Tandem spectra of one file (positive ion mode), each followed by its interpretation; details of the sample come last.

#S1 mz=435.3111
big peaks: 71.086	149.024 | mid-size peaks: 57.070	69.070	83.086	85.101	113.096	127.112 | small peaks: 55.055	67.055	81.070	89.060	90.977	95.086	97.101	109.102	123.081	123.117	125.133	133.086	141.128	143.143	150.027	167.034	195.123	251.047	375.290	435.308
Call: Best ion formula, uncertain: C26H43O5+. Likely class: Benzene and substituted derivatives. (p = 0.82). Retention 407 s.
Assigned peaks: m/z 55.055 C4H7+; m/z 57.070 C4H9+; m/z 69.070 C5H9+; m/z 71.086 C5H11+; m/z 81.070 C6H9+; m/z 83.086 C6H11+; m/z 85.101 C6H13+; m/z 95.086 C7H11+; m/z 109.102 C8H13+; m/z 113.096 C7H13O+; m/z 123.081 C8H11O+; m/z 125.133 C9H17+; m/z 127.112 C8H15O+; m/z 141.128 C9H17O+; m/z 143.143 C9H19O+; m/z 149.024 C8H5O3+; m/z 167.034 C8H7O4+; m/z 195.123 C8H19O5+; m/z 375.290 C24H39O3+ loss of C2H4O2; m/z 435.308 C26H43O5+ (precursor)

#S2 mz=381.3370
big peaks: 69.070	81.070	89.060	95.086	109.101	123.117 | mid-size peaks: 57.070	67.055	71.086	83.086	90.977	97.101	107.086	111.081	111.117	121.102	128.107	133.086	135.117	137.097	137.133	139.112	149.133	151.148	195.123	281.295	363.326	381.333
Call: Ion formula C24H45O3+; adduct and structure open. (p = 0.94). Retention 407 s.
Assigned peaks: m/z 57.070 C4H9+; m/z 67.055 C5H7+; m/z 69.070 C5H9+; m/z 71.086 C5H11+; m/z 81.070 C6H9+; m/z 83.086 C6H11+; m/z 95.086 C7H11+; m/z 97.101 C7H13+; m/z 107.086 C8H11+; m/z 109.101 C8H13+; m/z 111.081 C7H11O+; m/z 111.117 C8H15+; m/z 135.117 C10H15+; m/z 137.097 C9H13O+; m/z 137.133 C10H17+; m/z 139.112 C9H15O+; m/z 149.133 C11H17+; m/z 151.148 C11H19+; m/z 363.326 C24H43O2+ loss of H2O

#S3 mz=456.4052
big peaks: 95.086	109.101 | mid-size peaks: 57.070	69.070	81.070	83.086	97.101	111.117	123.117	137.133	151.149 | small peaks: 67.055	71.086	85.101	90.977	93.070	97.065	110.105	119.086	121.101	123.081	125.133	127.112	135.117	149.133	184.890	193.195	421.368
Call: Ion formula C27H54NO4+; adduct and structure open. (p = 0.99). Retention 408 s.
Assigned peaks: m/z 57.070 C4H9+; m/z 67.055 C5H7+; m/z 69.070 C5H9+; m/z 71.086 C5H11+; m/z 81.070 C6H9+; m/z 83.086 C6H11+; m/z 85.101 C6H13+; m/z 93.070 C7H9+; m/z 95.086 C7H11+; m/z 97.065 C6H9O+; m/z 97.101 C7H13+; m/z 109.101 C8H13+; m/z 111.117 C8H15+; m/z 119.086 C9H11+; m/z 123.081 C8H11O+; m/z 125.133 C9H17+; m/z 127.112 C8H15O+; m/z 135.117 C10H15+; m/z 137.133 C10H17+; m/z 149.133 C11H17+; m/z 151.149 C11H19+; m/z 193.195 C14H25+; m/z 421.368 C27H49O3+ loss of H2O + NH3

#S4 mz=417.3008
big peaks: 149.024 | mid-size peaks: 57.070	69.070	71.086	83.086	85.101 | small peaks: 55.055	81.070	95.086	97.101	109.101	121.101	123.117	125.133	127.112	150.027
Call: Best ion formula, uncertain: C26H41O4+. (p = 0.57). Retention 414 s.
Assigned peaks: m/z 55.055 C4H7+; m/z 57.070 C4H9+; m/z 69.070 C5H9+; m/z 71.086 C5H11+; m/z 81.070 C6H9+; m/z 83.086 C6H11+; m/z 85.101 C6H13+; m/z 95.086 C7H11+; m/z 109.101 C8H13+; m/z 127.112 C8H15O+; m/z 149.024 C8H5O3+

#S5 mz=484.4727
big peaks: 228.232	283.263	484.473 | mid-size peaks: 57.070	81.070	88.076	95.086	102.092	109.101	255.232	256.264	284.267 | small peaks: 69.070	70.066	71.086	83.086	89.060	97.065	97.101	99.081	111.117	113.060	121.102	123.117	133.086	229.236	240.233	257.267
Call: Best ion formula, uncertain: C30H62NO3+. (p = 0.75). Retention 417 s.
Assigned peaks: m/z 57.070 C4H9+; m/z 69.070 C5H9+; m/z 70.066 C4H8N+; m/z 71.086 C5H11+; m/z 81.070 C6H9+; m/z 83.086 C6H11+; m/z 88.076 C4H10NO+; m/z 95.086 C7H11+; m/z 97.065 C6H9O+; m/z 97.101 C7H13+; m/z 99.081 C6H11O+; m/z 102.092 C5H12NO+; m/z 109.101 C8H13+; m/z 111.117 C8H15+; m/z 113.060 C6H9O2+; m/z 228.232 C14H30NO+; m/z 240.233 C15H30NO+; m/z 255.232 C16H31O2+; m/z 256.264 C16H34NO+; m/z 283.263 C18H35O2+; m/z 484.473 C30H62NO3+ (precursor)

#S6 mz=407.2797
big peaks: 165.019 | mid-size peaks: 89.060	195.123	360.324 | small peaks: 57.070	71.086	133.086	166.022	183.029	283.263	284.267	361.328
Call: C24H39O5+; most likely C24H38O5 as [M+H]+. No structure assigned. Likely class: Benzene and substituted derivatives. (p = 0.94). Retention 420 s.
Possible structures for C24H38O5 [M+H]+ (probability): 0.10 bis(2-ethylhexyl) 4-hydroxybenzene-1,2-dicarboxylate, CCCCC(CC)COC(=O)c1ccc(O)cc1C(=O)OCC(CC)CCCC; 0.04 CCCCCCCCOC(=O)c1cccc(O)c1C(=O)OCCCCCCCC (in silico); 0.03 dioctan-3-yl 3-hydroxybenzene-1,2-dicarboxylate, CCCCCC(CC)OC(=O)c1cccc(O)c1C(=O)OC(CC)CCCCC; 0.83 not listed
Assigned peaks: m/z 57.070 C4H9+; m/z 71.086 C5H11+; m/z 165.019 C8H5O4+; m/z 183.029 C8H7O5+; m/z 195.123 C8H19O5+; m/z 283.263 C18H35O2+

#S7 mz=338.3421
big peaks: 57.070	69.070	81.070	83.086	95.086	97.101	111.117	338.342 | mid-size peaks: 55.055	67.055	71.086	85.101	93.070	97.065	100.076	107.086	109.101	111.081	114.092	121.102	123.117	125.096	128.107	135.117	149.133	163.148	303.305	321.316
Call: C22H43NO, seen as [M+H]+: FA 22:1 amide. Retention 420 s.
Assigned peaks: m/z 55.055 C4H7+; m/z 57.070 C4H9+; m/z 67.055 C5H7+; m/z 69.070 C5H9+; m/z 71.086 C5H11+; m/z 81.070 C6H9+; m/z 83.086 C6H11+; m/z 85.101 C6H13+; m/z 93.070 C7H9+; m/z 95.086 C7H11+; m/z 97.065 C6H9O+; m/z 97.101 C7H13+; m/z 100.076 C5H10NO+; m/z 107.086 C8H11+; m/z 109.101 C8H13+; m/z 111.081 C7H11O+; m/z 111.117 C8H15+; m/z 114.092 C6H12NO+; m/z 125.096 C8H13O+; m/z 128.107 C7H14NO+; m/z 135.117 C10H15+; m/z 149.133 C11H17+; m/z 163.148 C12H19+; m/z 303.305 C22H39+ loss of H2O + NH3; m/z 321.316 C22H41O+ loss of NH3; m/z 338.342 C22H44NO+ (precursor)

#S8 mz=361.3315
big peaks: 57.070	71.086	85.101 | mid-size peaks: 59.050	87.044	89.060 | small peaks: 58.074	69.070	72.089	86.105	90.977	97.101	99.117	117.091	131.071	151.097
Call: Best ion formula, uncertain: C21H45O4+. (p = 0.77). Retention 422 s.
Assigned peaks: m/z 57.070 C4H9+; m/z 59.050 C3H7O+; m/z 71.086 C5H11+; m/z 85.101 C6H13+; m/z 87.044 C4H7O2+; m/z 117.091 C6H13O2+; m/z 131.071 C6H11O3+; m/z 151.097 C6H15O4+

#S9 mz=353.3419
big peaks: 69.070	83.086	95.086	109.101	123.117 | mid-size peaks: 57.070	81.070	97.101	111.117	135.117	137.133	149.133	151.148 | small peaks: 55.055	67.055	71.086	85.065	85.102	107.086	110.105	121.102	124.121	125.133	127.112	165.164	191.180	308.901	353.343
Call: Level 3: related to FA 22:1, with +CH2 (+14.0157 Da). That gives C23H44O2 ([M+H]+). Most simply one more CH2 (methylated form or homolog), position undetermined. The scaffold is a hypothesis. Retention 422 s.
Assigned peaks: m/z 55.055 C4H7+; m/z 57.070 C4H9+; m/z 67.055 C5H7+; m/z 69.070 C5H9+; m/z 71.086 C5H11+; m/z 81.070 C6H9+; m/z 83.086 C6H11+; m/z 85.065 C5H9O+; m/z 85.102 C6H13+; m/z 95.086 C7H11+; m/z 97.101 C7H13+; m/z 107.086 C8H11+; m/z 109.101 C8H13+; m/z 111.117 C8H15+; m/z 125.133 C9H17+; m/z 127.112 C8H15O+; m/z 135.117 C10H15+; m/z 137.133 C10H17+; m/z 149.133 C11H17+; m/z 151.148 C11H19+; m/z 165.164 C12H21+; m/z 191.180 C14H23+; m/z 353.343 C23H45O2+ (precursor)

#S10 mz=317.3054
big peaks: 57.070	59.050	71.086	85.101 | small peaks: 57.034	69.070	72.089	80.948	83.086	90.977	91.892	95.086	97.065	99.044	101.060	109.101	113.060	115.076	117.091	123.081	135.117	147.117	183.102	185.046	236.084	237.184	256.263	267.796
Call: C19H41O3+; most likely C19H40O3 as [M+H]+. No structure assigned. (p = 0.97). Retention 425 s.
Assigned peaks: m/z 57.070 C4H9+; m/z 59.050 C3H7O+; m/z 69.070 C5H9+; m/z 71.086 C5H11+; m/z 83.086 C6H11+; m/z 85.101 C6H13+; m/z 95.086 C7H11+; m/z 97.065 C6H9O+; m/z 101.060 C5H9O2+; m/z 109.101 C8H13+; m/z 115.076 C6H11O2+; m/z 117.091 C6H13O2+; m/z 135.117 C10H15+

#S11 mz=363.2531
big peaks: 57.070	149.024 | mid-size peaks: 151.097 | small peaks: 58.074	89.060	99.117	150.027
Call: Ion formula C22H35O4+; adduct and structure open. Likely class: Benzene and substituted derivatives. (p = 1.00). Retention 426 s.
Assigned peaks: m/z 57.070 C4H9+; m/z 149.024 C8H5O3+; m/z 151.097 C6H15O4+

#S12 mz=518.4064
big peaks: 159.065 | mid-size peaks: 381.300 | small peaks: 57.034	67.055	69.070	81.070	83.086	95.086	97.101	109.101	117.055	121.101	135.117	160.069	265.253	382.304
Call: C28H56NO7+; most likely C28H52O7 as [M+NH4]+. No structure assigned. (p = 0.93). Retention 426 s.
Assigned peaks: m/z 57.034 C3H5O+; m/z 67.055 C5H7+; m/z 69.070 C5H9+; m/z 81.070 C6H9+; m/z 83.086 C6H11+; m/z 95.086 C7H11+; m/z 97.101 C7H13+; m/z 109.101 C8H13+; m/z 159.065 C7H11O4+; m/z 265.253 C18H33O+

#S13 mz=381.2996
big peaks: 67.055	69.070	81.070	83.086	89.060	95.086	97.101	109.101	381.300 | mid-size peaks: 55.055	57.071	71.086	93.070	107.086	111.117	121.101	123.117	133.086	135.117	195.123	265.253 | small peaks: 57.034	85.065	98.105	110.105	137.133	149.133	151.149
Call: Ion formula C23H41O4+; adduct and structure open. (p = 1.00) May be an in-source fragment of S12. Retention 427 s.
Assigned peaks: m/z 55.055 C4H7+; m/z 57.034 C3H5O+; m/z 57.071 C4H9+; m/z 67.055 C5H7+; m/z 69.070 C5H9+; m/z 71.086 C5H11+; m/z 81.070 C6H9+; m/z 83.086 C6H11+; m/z 85.065 C5H9O+; m/z 93.070 C7H9+; m/z 95.086 C7H11+; m/z 97.101 C7H13+; m/z 107.086 C8H11+; m/z 109.101 C8H13+; m/z 111.117 C8H15+; m/z 135.117 C10H15+; m/z 137.133 C10H17+; m/z 149.133 C11H17+; m/z 151.149 C11H19+; m/z 265.253 C18H33O+; m/z 381.300 C23H41O4+ (precursor)

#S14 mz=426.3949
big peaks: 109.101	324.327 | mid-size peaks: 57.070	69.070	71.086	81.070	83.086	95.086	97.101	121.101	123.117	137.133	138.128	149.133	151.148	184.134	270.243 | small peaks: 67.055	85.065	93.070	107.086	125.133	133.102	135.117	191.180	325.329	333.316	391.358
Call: C26H52NO3+; most likely C26H51NO3 as [M+H]+. No structure assigned. (p = 0.84). Retention 428 s.
Assigned peaks: m/z 57.070 C4H9+; m/z 67.055 C5H7+; m/z 69.070 C5H9+; m/z 71.086 C5H11+; m/z 81.070 C6H9+; m/z 83.086 C6H11+; m/z 85.065 C5H9O+; m/z 93.070 C7H9+; m/z 95.086 C7H11+; m/z 97.101 C7H13+; m/z 107.086 C8H11+; m/z 109.101 C8H13+; m/z 125.133 C9H17+; m/z 133.102 C10H13+; m/z 135.117 C10H15+; m/z 137.133 C10H17+; m/z 138.128 C9H16N+; m/z 149.133 C11H17+; m/z 151.148 C11H19+; m/z 184.134 C10H18NO2+; m/z 191.180 C14H23+; m/z 270.243 C16H32NO2+; m/z 324.327 C21H42NO+; m/z 333.316 C23H41O+ loss of C3H11NO2; m/z 391.358 C26H47O2+ loss of H2O + NH3

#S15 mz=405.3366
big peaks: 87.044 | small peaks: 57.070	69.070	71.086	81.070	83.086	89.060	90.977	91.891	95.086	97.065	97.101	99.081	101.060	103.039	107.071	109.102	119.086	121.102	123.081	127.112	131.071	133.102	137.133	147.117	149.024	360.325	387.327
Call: Ion formula C26H45O3+; adduct and structure open. (p = 0.91). Retention 429 s.
Assigned peaks: m/z 57.070 C4H9+; m/z 69.070 C5H9+; m/z 71.086 C5H11+; m/z 81.070 C6H9+; m/z 83.086 C6H11+; m/z 87.044 C4H7O2+; m/z 95.086 C7H11+; m/z 97.065 C6H9O+; m/z 97.101 C7H13+; m/z 99.081 C6H11O+; m/z 101.060 C5H9O2+; m/z 103.039 C4H7O3+; m/z 107.071 C4H11O3+; m/z 109.102 C8H13+; m/z 119.086 C9H11+; m/z 123.081 C8H11O+; m/z 127.112 C8H15O+; m/z 131.071 C6H11O3+; m/z 133.102 C10H13+; m/z 137.133 C10H17+; m/z 147.117 C11H15+; m/z 387.327 C26H43O2+ loss of H2O

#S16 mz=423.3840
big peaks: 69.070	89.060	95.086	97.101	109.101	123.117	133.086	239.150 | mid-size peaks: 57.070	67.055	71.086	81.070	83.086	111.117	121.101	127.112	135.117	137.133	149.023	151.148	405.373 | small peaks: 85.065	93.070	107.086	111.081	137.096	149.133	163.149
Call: Ion formula C27H51O3+; adduct and structure open. (p = 0.93). Retention 432 s.
Assigned peaks: m/z 57.070 C4H9+; m/z 67.055 C5H7+; m/z 69.070 C5H9+; m/z 71.086 C5H11+; m/z 81.070 C6H9+; m/z 83.086 C6H11+; m/z 85.065 C5H9O+; m/z 93.070 C7H9+; m/z 95.086 C7H11+; m/z 97.101 C7H13+; m/z 107.086 C8H11+; m/z 109.101 C8H13+; m/z 111.081 C7H11O+; m/z 111.117 C8H15+; m/z 127.112 C8H15O+; m/z 135.117 C10H15+; m/z 137.096 C9H13O+; m/z 137.133 C10H17+; m/z 149.133 C11H17+; m/z 151.148 C11H19+; m/z 163.149 C12H19+; m/z 405.373 C27H49O2+ loss of H2O

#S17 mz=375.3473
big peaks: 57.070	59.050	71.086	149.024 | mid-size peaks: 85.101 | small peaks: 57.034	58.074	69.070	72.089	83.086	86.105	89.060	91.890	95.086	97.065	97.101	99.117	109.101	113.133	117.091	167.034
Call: C22H47O4+; most likely C22H46O4 as [M+H]+. No structure assigned. (p = 0.95). Retention 438 s.
Possible structures for C22H46O4 [M+H]+ (probability): 0.09 2-[2-[2-(11-methyldodecoxy)propoxy]propoxy]propan-1-ol, CC(C)CCCCCCCCCCOC(C)COC(C)COC(C)CO; 0.07 CCCCCCCCCCCCCOCC(C)OCC(C)OCC(C)O (in silico); 0.84 not listed
Assigned peaks: m/z 57.070 C4H9+; m/z 59.050 C3H7O+; m/z 69.070 C5H9+; m/z 71.086 C5H11+; m/z 83.086 C6H11+; m/z 85.101 C6H13+; m/z 97.101 C7H13+; m/z 99.117 C7H15+; m/z 109.101 C8H13+; m/z 117.091 C6H13O2+

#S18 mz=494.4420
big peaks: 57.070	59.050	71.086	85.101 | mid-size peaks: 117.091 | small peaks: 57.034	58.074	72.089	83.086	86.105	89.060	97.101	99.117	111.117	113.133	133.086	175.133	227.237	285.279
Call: C27H60NO6+; most likely C27H56O6 as [M+NH4]+. No structure assigned. Likely class: Organooxygen compounds. (p = 0.99). Retention 445 s.
Possible structures for C27H56O6 [M+NH4]+ (probability): 0.19 CCCCCCCCCCCCOCC(C)OCC(C)OCC(C)OCC(C)OCC(C)O (in silico); 0.12 CCCCCCCCCCCCOC(C)COC(C)COC(C)COC(C)COC(C)CO; 0.69 not listed
Assigned peaks: m/z 57.034 C3H5O+; m/z 57.070 C4H9+; m/z 59.050 C3H7O+; m/z 71.086 C5H11+; m/z 83.086 C6H11+; m/z 85.101 C6H13+; m/z 97.101 C7H13+; m/z 99.117 C7H15+; m/z 113.133 C8H17+; m/z 117.091 C6H13O2+; m/z 227.237 C15H31O+

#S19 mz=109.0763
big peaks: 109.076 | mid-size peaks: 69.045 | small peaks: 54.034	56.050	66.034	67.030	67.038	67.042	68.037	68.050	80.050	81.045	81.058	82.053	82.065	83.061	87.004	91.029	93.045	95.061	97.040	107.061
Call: Ion formula C6H9N2+; adduct and structure open. (p = 1.00). Retention 447 s.
Assigned peaks: m/z 54.034 C3H4N+ loss of C3H5N; m/z 56.050 C3H6N+ loss of C3H3N; m/z 66.034 C4H4N+ loss of C2H5N; m/z 67.030 C3H3N2+ loss of C3H6; m/z 68.050 C4H6N+ loss of C2H3N; m/z 69.045 C3H5N2+ loss of C3H4; m/z 80.050 C5H6N+ loss of CH3N; m/z 81.045 C4H5N2+ loss of C2H4; m/z 82.065 C5H8N+ loss of HCN; m/z 83.061 C4H7N2+ loss of C2H2; m/z 93.045 C5H5N2+ loss of CH4; m/z 95.061 C5H7N2+ loss of CH2; m/z 109.076 C6H9N2+ (precursor)

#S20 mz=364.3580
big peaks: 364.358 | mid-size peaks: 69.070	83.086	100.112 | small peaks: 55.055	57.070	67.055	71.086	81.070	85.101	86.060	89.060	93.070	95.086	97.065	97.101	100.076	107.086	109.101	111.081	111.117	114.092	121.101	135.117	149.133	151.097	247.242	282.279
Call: C24H46NO+; most likely C24H45NO as [M+H]+. No structure assigned. (p = 0.71). Retention 449 s.
Assigned peaks: m/z 55.055 C4H7+; m/z 57.070 C4H9+; m/z 67.055 C5H7+; m/z 69.070 C5H9+; m/z 71.086 C5H11+; m/z 81.070 C6H9+; m/z 83.086 C6H11+; m/z 85.101 C6H13+; m/z 86.060 C4H8NO+; m/z 93.070 C7H9+; m/z 95.086 C7H11+; m/z 97.065 C6H9O+; m/z 97.101 C7H13+; m/z 100.076 C5H10NO+; m/z 100.112 C6H14N+; m/z 107.086 C8H11+; m/z 109.101 C8H13+; m/z 111.081 C7H11O+; m/z 111.117 C8H15+; m/z 114.092 C6H12NO+; m/z 135.117 C10H15+; m/z 149.133 C11H17+; m/z 247.242 C18H31+; m/z 282.279 C18H36NO+ loss of C6H10; m/z 364.358 C24H46NO+ (precursor)

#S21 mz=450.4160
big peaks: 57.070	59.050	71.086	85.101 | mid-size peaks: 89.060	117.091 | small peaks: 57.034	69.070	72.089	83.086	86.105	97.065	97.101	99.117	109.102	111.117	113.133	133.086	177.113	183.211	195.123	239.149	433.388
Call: C25H56NO5+; most likely C25H52O5 as [M+NH4]+. No structure assigned. (p = 0.92). Retention 449 s.
Possible structures for C25H52O5 [M+NH4]+ (probability): 0.19 CCCCCCCCCCCCCOCC(C)OCC(C)OCC(C)OCC(C)O (in silico); 0.81 not listed
Assigned peaks: m/z 57.034 C3H5O+; m/z 57.070 C4H9+; m/z 59.050 C3H7O+; m/z 69.070 C5H9+; m/z 71.086 C5H11+; m/z 83.086 C6H11+; m/z 85.101 C6H13+; m/z 97.101 C7H13+; m/z 99.117 C7H15+; m/z 109.102 C8H13+; m/z 111.117 C8H15+; m/z 113.133 C8H17+; m/z 117.091 C6H13O2+; m/z 183.211 C13H27+; m/z 433.388 C25H53O5+ loss of NH3

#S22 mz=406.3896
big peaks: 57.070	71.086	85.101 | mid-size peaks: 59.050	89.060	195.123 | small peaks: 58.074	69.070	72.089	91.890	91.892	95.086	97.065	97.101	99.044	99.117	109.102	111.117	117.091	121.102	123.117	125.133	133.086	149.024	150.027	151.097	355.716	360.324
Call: C23H52NO4+; most likely C23H48O4 as [M+NH4]+. No structure assigned. (p = 0.92). Retention 451 s.
Possible structures for C23H48O4 [M+NH4]+ (probability): 0.48 CCCCCCCCCCCCCCOCC(C)OCC(C)OCC(C)O; 0.04 2-[2-(2-tetradecoxypropoxy)propoxy]propan-1-ol, CCCCCCCCCCCCCCOC(C)COC(C)COC(C)CO; 0.48 not listed
Assigned peaks: m/z 57.070 C4H9+; m/z 59.050 C3H7O+; m/z 69.070 C5H9+; m/z 71.086 C5H11+; m/z 85.101 C6H13+; m/z 95.086 C7H11+; m/z 97.065 C6H9O+; m/z 97.101 C7H13+; m/z 99.044 C5H7O2+; m/z 99.117 C7H15+; m/z 109.102 C8H13+; m/z 111.117 C8H15+; m/z 117.091 C6H13O2+; m/z 125.133 C9H17+; m/z 151.097 C6H15O4+

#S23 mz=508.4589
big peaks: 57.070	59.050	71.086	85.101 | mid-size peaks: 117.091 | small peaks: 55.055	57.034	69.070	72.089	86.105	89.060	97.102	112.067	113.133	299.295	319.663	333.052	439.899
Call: C28H62NO6+; most likely C28H58O6 as [M+NH4]+. No structure assigned. (p = 0.91). Retention 458 s.
Possible structures for C28H58O6 [M+NH4]+ (probability): 0.09 CCCCCCCCCCCCCOCC(C)OCC(C)OCC(C)OCC(C)OCC(C)O (in silico); 0.04 CCCCCCCCCCCCCCCCOCC(C)OCC(C)OCCOCCOCCO (in silico); 0.87 not listed
Assigned peaks: m/z 55.055 C4H7+; m/z 57.034 C3H5O+; m/z 57.070 C4H9+; m/z 59.050 C3H7O+; m/z 69.070 C5H9+; m/z 71.086 C5H11+; m/z 85.101 C6H13+; m/z 97.102 C7H13+; m/z 113.133 C8H17+; m/z 117.091 C6H13O2+

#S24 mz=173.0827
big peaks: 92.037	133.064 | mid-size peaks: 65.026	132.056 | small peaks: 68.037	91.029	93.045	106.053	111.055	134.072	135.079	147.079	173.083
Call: Ion formula C9H9N4+; adduct and structure open. Possibly formed in the source. (p = 0.91). Retention 479 s.
Assigned peaks: m/z 65.026 C4H3N+•; m/z 91.029 C5H3N2+ loss of C4H6N2; m/z 92.037 C5H4N2+•; m/z 93.045 C5H5N2+ loss of C4H4N2; m/z 106.053 C6H6N2+•; m/z 132.056 C7H6N3+ loss of C2H3N; m/z 133.064 C7H7N3+•; m/z 134.072 C7H8N3+ loss of C2HN; m/z 147.079 C8H9N3+•; m/z 173.083 C9H9N4+ (precursor)

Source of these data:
Acquired on: Q Exactive
Run type: blank
Study: U19 T1000 Serum Untargeted Metabolomics
Keywords: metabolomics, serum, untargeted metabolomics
